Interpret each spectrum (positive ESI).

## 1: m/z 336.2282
>60%: 107.0491 [C7H7O+], 206.1174 [C12H16NO2+], 336.2276 [C18H30N3O3+ precursor]
5-25%: 70.0651 [C4H8N+], 72.0807 [C4H10N+], 100.0756 [C5H10NO+], 114.0913 [C6H12NO+], 149.0597 [C9H9O2+]
<5%: 58.0653, 72.0442, 84.0807, 116.0704, 132.0654, 159.1127
Assignment: Likely formula C18H29N3O3 ([M+H]+, ion C18H30N3O3+). Class: Phenols. Estimated probability 0.98. Retention 195 s.
Structure candidates for C18H29N3O3 [M+H]+, most likely first: 0.20 CC(=O)NCCCCNCCCNC(=O)CCc1ccc(O)cc1 (in silico) | 0.03 CC(=O)NCCCNCCCCNC(=O)CCc1ccc(O)cc1 (in silico) | 0.77 not listed

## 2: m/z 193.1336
>60%: 176.1068 [C11H14NO+ loss of NH3], 193.1335 [C11H17N2O+ precursor]
25-60%: 137.1073 [C8H13N2+ loss of C3H4O], 148.1122 [C10H14N+ loss of CH3NO], 175.1229 [C11H15N2+ loss of H2O]
5-25%: 69.0698 [C5H9+], 70.0651 [C4H8N+], 97.0648 [C6H9O+ loss of C5H8N2], 97.0757 [C5H9N2+ loss of C6H8O], 105.0562, 136.0994 [C8H12N2+•], 145.0689, 147.0639, 175.0603
Assignment: Composition C11H17N2O+; not identified further. Estimated probability 0.98. Retention 194 s.

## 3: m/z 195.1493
>60%: 70.0651 [C4H8N+], 195.1491 [C11H19N2O+ precursor]
25-60%: 89.0596, 178.1225 [C11H16NO+ loss of NH3]
5-25%: 53.0387 [C4H5+], 55.0544 [C4H7+], 83.0853 [C6H11+], 126.0911 [C7H12NO+ loss of C4H7N], 133.0858
<5%: 67.0541 [C5H7+], 93.0698 [C7H9+], 97.0648 [C6H9O+ loss of C5H10N2], 107.0851 [C8H11+ loss of C3H8N2O], 150.1277 [C10H16N+ loss of CH3NO]
Assignment: Composition C11H19N2O+; not identified further. Estimated probability 0.99. Retention 195 s.
Structure candidates for C11H18N2O [M+H]+, most likely first: 0.07 2-amino-N-but-3-ynylcyclohexane-1-carboxamide, C#CCCNC(=O)C1CCCCC1N | 0.05 3-amino-N-but-3-ynylcyclohexane-1-carboxamide, C#CCCNC(=O)C1CCCC(N)C1 | 0.88 not listed

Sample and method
Organism or sample type: Mus musculus
Instrument: Q Exactive
Title: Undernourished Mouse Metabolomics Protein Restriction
